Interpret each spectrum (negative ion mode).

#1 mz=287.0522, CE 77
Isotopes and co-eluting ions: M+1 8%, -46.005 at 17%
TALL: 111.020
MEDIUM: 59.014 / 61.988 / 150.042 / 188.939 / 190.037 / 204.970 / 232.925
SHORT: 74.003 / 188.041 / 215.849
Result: Ion formula C10H11N2O8-; adduct and structure open. Retention 5.9 min.
Peak assignments: 59.014 C2H3O2-; 111.020 C4H3N2O2-

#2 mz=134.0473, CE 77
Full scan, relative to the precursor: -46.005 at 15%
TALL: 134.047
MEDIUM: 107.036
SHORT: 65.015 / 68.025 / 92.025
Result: Ion formula C5H4N5-; adduct and structure open. Retention 6.0 min.
Peak assignments: 65.015 C3HN2- (loss of C2H3N3); 92.025 C4H2N3- (loss of CH2N2); 107.036 C4H3N4- (loss of HCN); 134.047 C5H4N5- (precursor)

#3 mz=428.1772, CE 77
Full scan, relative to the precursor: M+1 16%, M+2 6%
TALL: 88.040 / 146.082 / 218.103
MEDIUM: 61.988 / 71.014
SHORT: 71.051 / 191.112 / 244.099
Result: Ion formula probably C16H30NO12-. Retention 5.2 min.
Peak assignments: 71.014 C3H3O2-; 88.040 C3H6NO2-; 146.082 C6H12NO3-; 218.103 C9H16NO5-

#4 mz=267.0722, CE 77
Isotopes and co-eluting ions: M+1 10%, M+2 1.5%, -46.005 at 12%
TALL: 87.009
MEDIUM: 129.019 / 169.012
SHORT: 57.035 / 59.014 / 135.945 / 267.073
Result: Ion formula C9H15O9-; adduct and structure open. Retention 7.1 min.
Peak assignments: 87.009 C3H3O3-; 129.019 C5H5O4-; 267.073 C9H15O9- (precursor)

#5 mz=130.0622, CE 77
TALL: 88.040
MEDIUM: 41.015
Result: Ion C4H8N3O2-, likely [M-H]- of C4H9N3O2; structure open. Class: Carboxylic acids and derivatives. Retention 6.4 min.
Peak assignments: 88.040 C3H6NO2- (loss of CH2N2)
Candidates for C4H9N3O2 [M-H]-, with the chance of each: Creatine, CN(CC(=O)O)C(=N)N 0.42; 2-carbamimidamidopropanoic acid, CC(NC(=N)N)C(=O)O 0.08; not listed 0.50

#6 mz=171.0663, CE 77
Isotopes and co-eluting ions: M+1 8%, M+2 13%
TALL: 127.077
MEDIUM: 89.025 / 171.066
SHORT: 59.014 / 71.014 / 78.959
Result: Ion C8H11O4-, likely [M-H]- of C8H12O4; structure open. Retention 5.8 min.
Peak assignments: 59.014 C2H3O2-; 71.014 C3H3O2-; 89.025 C3H5O3- (loss of C5H6O); 127.077 C7H11O2- (loss of CO2); 171.066 C8H11O4- (precursor)

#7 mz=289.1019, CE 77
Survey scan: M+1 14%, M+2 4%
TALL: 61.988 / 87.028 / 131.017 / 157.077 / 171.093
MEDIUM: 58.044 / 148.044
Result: Ion formula C15H17N2O2S-; adduct and structure open. This ion alone may not settle the call. Retention 5.4 min.
Peak assignments: 87.028 C4H7S-; 131.017 C5H7O2S-; 148.044 C5H10NO2S-; 157.077 C10H9N2-; 171.093 C11H11N2-

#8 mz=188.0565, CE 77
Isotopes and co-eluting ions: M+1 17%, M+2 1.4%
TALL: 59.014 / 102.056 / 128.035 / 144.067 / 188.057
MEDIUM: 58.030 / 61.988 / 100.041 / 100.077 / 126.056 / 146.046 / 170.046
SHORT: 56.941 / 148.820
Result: [M-H]-, C7H11NO5, CC(O)=NC(CCC(=O)O)C(=O)O, N-acetyl-dl-glutamic acid [level 2]. Retention 7.0 min.
Peak assignments: 58.030 C2H4NO-; 59.014 C2H3O2- acetate or sugar cross-ring ion; 100.041 C4H6NO2- (loss of C3H4O3); 100.077 C5H10NO- (loss of C2O4); 102.056 C4H8NO2- (loss of C3H2O3); 126.056 C6H8NO2- (loss of CH2O3); 128.035 C5H6NO3- (*CC(N=C(C)O)C(=O)O); 144.067 C6H10NO3- (loss of CO2); 146.046 C5H8NO4- (loss of C2H2O); 170.046 C7H8NO4- (loss of H2O); 188.057 C7H10NO5- (precursor)

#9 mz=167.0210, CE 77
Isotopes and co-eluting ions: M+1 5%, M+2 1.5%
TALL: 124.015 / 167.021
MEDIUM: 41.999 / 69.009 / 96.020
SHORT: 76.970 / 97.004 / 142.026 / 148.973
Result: [M-H]- of Uric acid (C5H4N4O3); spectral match. Oc1nc(O)c2nc(O)[nH]c2n1 No standard was run, so an isomer is possible. Retention 6.1 min.
Peak assignments: 41.999 CNO-; 69.009 C2HN2O- (loss of C3H2N2O2); 96.020 C3H2N3O- (loss of C2HNO2); 97.004 C3HN2O2- (loss of C2H2N2O); 124.015 C4H2N3O2- (loss of HNCO); 167.021 C5H3N4O3- (precursor)

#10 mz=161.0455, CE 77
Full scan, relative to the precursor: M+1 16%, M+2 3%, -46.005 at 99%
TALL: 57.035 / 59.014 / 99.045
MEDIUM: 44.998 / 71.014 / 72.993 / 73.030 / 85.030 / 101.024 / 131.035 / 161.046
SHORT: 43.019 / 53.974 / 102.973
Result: Meglutol, C6H10O5, [M-H]-, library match (level 2). SMILES CC(O)(CC(=O)O)CC(=O)O. Retention 6.7 min.
Peak assignments: 57.035 C3H5O-; 59.014 C2H3O2- acetate or sugar cross-ring ion; 73.030 C3H5O2- (loss of C3H4O3); 99.045 C5H7O2- (loss of CH2O3); 101.024 C4H5O3- (*C(C)(O)CC(=O)O); 161.046 C6H9O5- (precursor)

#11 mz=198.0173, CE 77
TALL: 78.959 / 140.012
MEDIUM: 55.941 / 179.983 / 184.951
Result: Ion C4H9NO6P-, likely [M-H]- of C4H10NO6P; structure open. Retention 7.4 min.
Peak assignments: 78.959 O3P-; 140.012 C2H7NO4P- (loss of C2H2O2)
Candidates for C4H10NO6P [M-H]-, with the chance of each: o-Phosphothreonine, CC(OP(=O)(O)O)C(N)C(=O)O 0.16; o-phosphohomoserine, NC(CCOP(=O)(O)O)C(=O)O 0.05; not listed 0.79

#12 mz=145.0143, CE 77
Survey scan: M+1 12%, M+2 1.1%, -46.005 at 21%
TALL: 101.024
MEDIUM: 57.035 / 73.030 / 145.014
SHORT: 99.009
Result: Ion formula C5H5O5-; adduct and structure open. Retention 6.7 min.
Peak assignments: 57.035 C3H5O- (loss of C2O4); 73.030 C3H5O2- (loss of C2O3); 101.024 C4H5O3- (loss of CO2); 145.014 C5H5O5- (precursor)

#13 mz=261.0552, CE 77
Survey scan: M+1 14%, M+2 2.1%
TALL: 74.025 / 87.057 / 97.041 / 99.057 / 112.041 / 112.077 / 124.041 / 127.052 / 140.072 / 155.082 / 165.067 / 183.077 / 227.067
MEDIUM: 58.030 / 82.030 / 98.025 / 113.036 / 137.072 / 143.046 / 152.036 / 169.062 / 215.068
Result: Ion formula C9H13N2O5S-; adduct and structure open. Class: Carboxylic acids and derivatives. Retention 4.8 min.
Peak assignments: 58.030 C2H4NO-; 74.025 C2H4NO2-; 82.030 C4H4NO-; 87.057 C3H7N2O-; 97.041 C4H5N2O-; 98.025 C4H4NO2-; 99.057 C4H7N2O-; 112.041 C5H6NO2-; 112.077 C6H10NO-; 113.036 C4H5N2O2-; 124.041 C6H6NO2-; 127.052 C5H7N2O2-; 137.072 C7H9N2O-; 140.072 C7H10NO2-; 143.046 C5H7N2O3-; 152.036 C7H6NO3-; 155.082 C7H11N2O2-; 165.067 C8H9N2O2- (loss of CH4O3S); 169.062 C7H9N2O3- (loss of C2H4O2S); 183.077 C8H11N2O3- (loss of CH2O2S); 215.068 C8H11N2O5- (loss of CH2S); 227.067 C9H11N2O5- (loss of H2S)

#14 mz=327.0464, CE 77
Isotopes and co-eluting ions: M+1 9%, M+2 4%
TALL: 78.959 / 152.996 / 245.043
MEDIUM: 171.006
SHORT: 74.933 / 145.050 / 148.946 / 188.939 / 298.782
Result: Unknown. Retention 6.4 min.

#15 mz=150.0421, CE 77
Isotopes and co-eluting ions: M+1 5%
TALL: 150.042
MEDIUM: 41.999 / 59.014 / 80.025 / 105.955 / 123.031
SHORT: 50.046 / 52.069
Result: Ion formula C5H4N5O-; adduct and structure open. Retention 6.1 min.
Peak assignments: 41.999 CNO-; 80.025 C3H2N3- (loss of C2H2N2O); 123.031 C4H3N4O- (loss of HCN); 150.042 C5H4N5O- (precursor)

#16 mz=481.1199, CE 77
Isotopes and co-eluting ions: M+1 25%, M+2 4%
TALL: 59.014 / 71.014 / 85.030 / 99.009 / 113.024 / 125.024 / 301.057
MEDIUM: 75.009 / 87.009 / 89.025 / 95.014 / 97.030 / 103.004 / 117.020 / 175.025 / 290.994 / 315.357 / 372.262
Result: Ion formula probably C18H25O15-. Retention 5.8 min.
Peak assignments: 59.014 C2H3O2-; 71.014 C3H3O2-; 75.009 C2H3O3-; 85.030 C4H5O2-; 87.009 C3H3O3-; 89.025 C3H5O3-; 95.014 C5H3O2-; 97.030 C5H5O2-; 99.009 C4H3O3-; 103.004 C3H3O4-; 113.024 C5H5O3-; 117.020 C4H5O4-; 125.024 C6H5O3-; 175.025 C6H7O6-; 301.057 C12H13O9-

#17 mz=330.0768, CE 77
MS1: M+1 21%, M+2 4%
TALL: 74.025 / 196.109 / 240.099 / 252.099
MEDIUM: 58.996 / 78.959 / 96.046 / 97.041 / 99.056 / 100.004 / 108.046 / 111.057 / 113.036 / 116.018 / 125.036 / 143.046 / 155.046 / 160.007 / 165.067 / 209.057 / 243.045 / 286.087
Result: Ion C12H16N3O6S-, likely [M-H]- of C12H17N3O6S; structure open. Retention 7.0 min.
Peak assignments: 58.996 C2H3S-; 74.025 C2H4NO2-; 96.046 C5H6NO-; 97.041 C4H5N2O-; 99.056 C4H7N2O-; 100.004 C3H2NO3-; 108.046 C6H6NO-; 111.057 C5H7N2O-; 113.036 C4H5N2O2-; 116.018 C4H6NOS-; 125.036 C5H5N2O2-; 143.046 C5H7N2O3-; 155.046 C6H7N2O3-; 160.007 C5H6NO3S-; 165.067 C8H9N2O2-; 196.109 C9H14N3O2-; 209.057 C9H9N2O4-; 240.099 C10H14N3O4- (loss of C2H2O2S); 243.045 C9H11N2O4S- (loss of C3H5NO2); 252.099 C11H14N3O4- (loss of CH2O2S); 286.087 C11H16N3O4S- (loss of CO2)

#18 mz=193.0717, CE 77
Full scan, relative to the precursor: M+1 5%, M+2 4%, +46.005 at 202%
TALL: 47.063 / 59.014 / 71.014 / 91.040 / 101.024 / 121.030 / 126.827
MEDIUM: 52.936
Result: Ion formula C7H13O6-; adduct and structure open. Retention 6.1 min.
Peak assignments: 59.014 C2H3O2-; 71.014 C3H3O2-; 91.040 C3H7O3-; 101.024 C4H5O3- (loss of C3H8O3); 121.030 C7H5O2- (loss of H8O4)

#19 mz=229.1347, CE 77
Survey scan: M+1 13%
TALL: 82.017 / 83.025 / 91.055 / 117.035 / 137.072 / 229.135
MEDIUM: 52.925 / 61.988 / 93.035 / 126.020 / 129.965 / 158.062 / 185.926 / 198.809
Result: Ion formula C14H17N2O-; adduct and structure open. Retention 5.5 min.
Peak assignments: 82.017 C3H2N2O-•; 83.025 C3H3N2O-; 91.055 C7H7-; 93.035 C6H5O-; 117.035 C8H5O-; 137.072 C7H9N2O- (loss of C7H8); 158.062 C10H8NO- (loss of C4H9N); 229.135 C14H17N2O- (precursor)

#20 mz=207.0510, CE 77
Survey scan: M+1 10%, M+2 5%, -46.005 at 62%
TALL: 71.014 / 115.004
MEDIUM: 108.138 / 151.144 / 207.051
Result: Ion formula C7H11O7-; adduct and structure open. Retention 7.2 min.
Peak assignments: 71.014 C3H3O2-; 115.004 C4H3O4- (loss of C3H8O3); 207.051 C7H11O7- (precursor)

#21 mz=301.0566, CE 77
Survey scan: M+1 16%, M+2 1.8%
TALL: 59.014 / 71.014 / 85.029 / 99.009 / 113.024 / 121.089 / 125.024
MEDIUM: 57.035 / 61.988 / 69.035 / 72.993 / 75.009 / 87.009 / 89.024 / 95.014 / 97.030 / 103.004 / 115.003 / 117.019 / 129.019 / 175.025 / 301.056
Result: Ion formula C12H13O9-; adduct and structure open. Class: Organooxygen compounds. Retention 5.8 min.
Peak assignments: 57.035 C3H5O-; 59.014 C2H3O2-; 69.035 C4H5O-; 71.014 C3H3O2-; 72.993 C2HO3-; 75.009 C2H3O3-; 85.029 C4H5O2-; 87.009 C3H3O3-; 89.024 C3H5O3-; 95.014 C5H3O2-; 97.030 C5H5O2-; 99.009 C4H3O3-; 103.004 C3H3O4-; 113.024 C5H5O3-; 115.003 C4H3O4-; 117.019 C4H5O4-; 125.024 C6H5O3-; 129.019 C5H5O4-; 175.025 C6H7O6-; 301.056 C12H13O9- (precursor)

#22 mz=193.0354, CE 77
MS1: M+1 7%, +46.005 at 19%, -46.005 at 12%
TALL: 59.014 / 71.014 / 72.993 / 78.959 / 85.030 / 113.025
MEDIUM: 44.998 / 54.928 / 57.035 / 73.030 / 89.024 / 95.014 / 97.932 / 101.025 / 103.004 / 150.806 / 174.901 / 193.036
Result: Ion formula C6H9O7-; adduct and structure open. Retention 7.0 min.
Peak assignments: 44.998 CHO2-; 57.035 C3H5O-; 59.014 C2H3O2-; 71.014 C3H3O2-; 72.993 C2HO3-; 73.030 C3H5O2-; 85.030 C4H5O2-; 89.024 C3H5O3-; 95.014 C5H3O2- (loss of CH6O5); 101.025 C4H5O3- (loss of C2H4O4); 103.004 C3H3O4- (loss of C3H6O3); 113.025 C5H5O3- (loss of CH4O4); 193.036 C6H9O7- (precursor)

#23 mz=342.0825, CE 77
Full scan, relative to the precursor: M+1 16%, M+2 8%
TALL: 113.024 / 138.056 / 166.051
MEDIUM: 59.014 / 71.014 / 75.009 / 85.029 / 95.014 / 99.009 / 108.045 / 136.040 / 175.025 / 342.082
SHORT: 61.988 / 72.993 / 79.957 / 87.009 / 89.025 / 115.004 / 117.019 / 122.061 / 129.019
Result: Ion C14H16NO9-, likely [M-H]- of C14H17NO9; structure open. Retention 5.8 min.
Peak assignments: 59.014 C2H3O2-; 71.014 C3H3O2-; 72.993 C2HO3-; 75.009 C2H3O3-; 85.029 C4H5O2-; 95.014 C5H3O2-; 99.009 C4H3O3-; 108.045 C6H6NO-; 113.024 C5H5O3-; 136.040 C7H6NO2-; 138.056 C7H8NO2-; 166.051 C8H8NO3-; 175.025 C6H7O6-; 342.082 C14H16NO9- (precursor)

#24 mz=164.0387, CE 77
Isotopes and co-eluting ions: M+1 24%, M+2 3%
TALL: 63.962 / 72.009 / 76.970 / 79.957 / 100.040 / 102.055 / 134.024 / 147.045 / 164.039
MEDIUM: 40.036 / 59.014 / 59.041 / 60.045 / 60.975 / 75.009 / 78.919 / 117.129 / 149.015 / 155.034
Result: Level 3: C5H11NO3S | [M-H]- | Methionine sulfoxide or isomer | CS(=O)CCC(N)C(=O)O. Retention 6.8 min.
Peak assignments: 60.975 CHOS-; 72.009 C2H2NO2- (loss of C3H8OS); 76.970 CHO2S- (loss of C4H9NO); 100.040 C4H6NO2- (loss of CH4OS); 164.039 C5H10NO3S- (precursor)

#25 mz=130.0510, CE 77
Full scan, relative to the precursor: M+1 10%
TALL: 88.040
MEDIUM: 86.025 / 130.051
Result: Ion formula C5H8NO3-; adduct and structure open. Class: Carboxylic acids and derivatives. May be an in-source fragment. Retention 5.0 min.
Peak assignments: 86.025 C3H4NO2- (loss of C2H4O); 88.040 C3H6NO2- (loss of C2H2O); 130.051 C5H8NO3- (precursor)

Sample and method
Organism or sample type: Mus musculus
Instrument: Thermo orbitrap exploris 240
Preparation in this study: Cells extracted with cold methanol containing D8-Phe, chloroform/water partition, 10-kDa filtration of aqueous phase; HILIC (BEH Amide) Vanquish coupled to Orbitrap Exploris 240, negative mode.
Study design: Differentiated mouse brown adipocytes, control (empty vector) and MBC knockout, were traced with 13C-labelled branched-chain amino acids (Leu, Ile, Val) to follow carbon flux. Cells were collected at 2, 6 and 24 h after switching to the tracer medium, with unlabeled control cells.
This injection: time: 24 h; genotype: MBC knockout; treatment: 13C-labelled BCAA (Leu, Ile, Val) tracer; material: differentiated brown adipocytes
Study: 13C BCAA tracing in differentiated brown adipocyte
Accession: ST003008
